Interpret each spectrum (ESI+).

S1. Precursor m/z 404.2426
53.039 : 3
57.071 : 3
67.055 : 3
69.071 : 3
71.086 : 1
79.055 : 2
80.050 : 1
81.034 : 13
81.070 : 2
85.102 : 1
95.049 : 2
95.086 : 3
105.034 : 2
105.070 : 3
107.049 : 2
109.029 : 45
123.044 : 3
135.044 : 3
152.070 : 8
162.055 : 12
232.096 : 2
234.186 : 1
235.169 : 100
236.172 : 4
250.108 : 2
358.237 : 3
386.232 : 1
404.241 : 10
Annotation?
Composition C23H34NO5+; not identified further. Estimated probability 0.99. CE 27.5.
Peak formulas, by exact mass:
m/z 81.034 C5H5O+
m/z 109.029 C6H5O2+
m/z 152.070 C8H10NO2+
m/z 162.055 C9H8NO2+
m/z 235.169 C15H23O2+
m/z 404.241 C23H34NO5+ (precursor)

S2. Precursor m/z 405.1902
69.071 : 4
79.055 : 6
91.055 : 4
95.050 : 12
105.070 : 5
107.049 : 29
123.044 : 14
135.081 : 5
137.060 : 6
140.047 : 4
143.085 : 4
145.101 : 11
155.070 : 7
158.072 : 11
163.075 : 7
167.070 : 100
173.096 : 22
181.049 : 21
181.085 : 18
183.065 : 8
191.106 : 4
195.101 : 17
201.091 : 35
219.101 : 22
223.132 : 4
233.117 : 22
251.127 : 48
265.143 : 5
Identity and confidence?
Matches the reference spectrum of Fragransin B2. Formula C22H28O7, ion [M+H]+, structure COc1cc(C2OC(c3cc(OC)c(O)c(OC)c3)C(C)C2C)cc(OC)c1O. Belongs to Lignans, neolignans and related compounds / Furanoid lignans. CE 27.5.
Peak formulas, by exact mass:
m/z 69.071 C5H9+
m/z 95.050 C6H7O+
m/z 105.070 C8H9+
m/z 107.049 C7H7O+
m/z 123.044 C7H7O2+
m/z 135.081 C9H11O+
m/z 137.060 C8H9O2+
m/z 145.101 C11H13+
m/z 155.070 C8H11O3+ (*c1cc(OC)c(O)c(OC)c1)
m/z 158.072 C11H10O+•
m/z 163.075 C10H11O2+
m/z 167.070 C9H11O3+
m/z 173.096 C12H13O+
m/z 181.049 C9H9O4+
m/z 181.085 C10H13O3+
m/z 183.065 C9H11O4+
m/z 191.106 C12H15O2+
m/z 195.101 C11H15O3+
m/z 201.091 C13H13O2+
m/z 219.101 C13H15O3+
m/z 223.132 C13H19O3+
m/z 233.117 C14H17O3+
m/z 251.127 C14H19O4+ (*C1OC(c2cc(OC)c(O)c(OC)c2)C(C)C1C)

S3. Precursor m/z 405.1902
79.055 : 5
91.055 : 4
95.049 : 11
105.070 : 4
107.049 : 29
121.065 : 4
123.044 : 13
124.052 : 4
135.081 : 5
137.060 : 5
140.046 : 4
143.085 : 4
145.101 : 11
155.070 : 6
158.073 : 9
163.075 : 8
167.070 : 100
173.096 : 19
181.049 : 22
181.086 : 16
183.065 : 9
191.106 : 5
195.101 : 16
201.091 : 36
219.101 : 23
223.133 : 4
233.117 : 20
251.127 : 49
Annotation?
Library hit: Fragransin B2; C22H28O7; [M+H]+; COc1cc(C2OC(c3cc(OC)c(O)c(OC)c3)C(C)C2C)cc(OC)c1O. Class: Furanoid lignans. CE 27.5.
Peak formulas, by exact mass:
m/z 95.049 C6H7O+
m/z 105.070 C8H9+
m/z 107.049 C7H7O+
m/z 121.065 C8H9O+
m/z 123.044 C7H7O2+
m/z 135.081 C9H11O+
m/z 137.060 C8H9O2+
m/z 145.101 C11H13+
m/z 155.070 C8H11O3+ (*c1cc(OC)c(O)c(OC)c1)
m/z 163.075 C10H11O2+
m/z 167.070 C9H11O3+
m/z 173.096 C12H13O+
m/z 181.049 C9H9O4+
m/z 181.086 C10H13O3+
m/z 183.065 C9H11O4+
m/z 191.106 C12H15O2+
m/z 195.101 C11H15O3+
m/z 201.091 C13H13O2+
m/z 219.101 C13H15O3+
m/z 223.133 C13H19O3+
m/z 233.117 C14H17O3+
m/z 251.127 C14H19O4+ (*C1OC(c2cc(OC)c(O)c(OC)c2)C(C)C1C)

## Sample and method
Source given for the study: Houttuynia cordata
Acquired on: Q Exactive
Data set: Reference metabolome of Houttuynia cordata, several tissues, redundant spectra removed
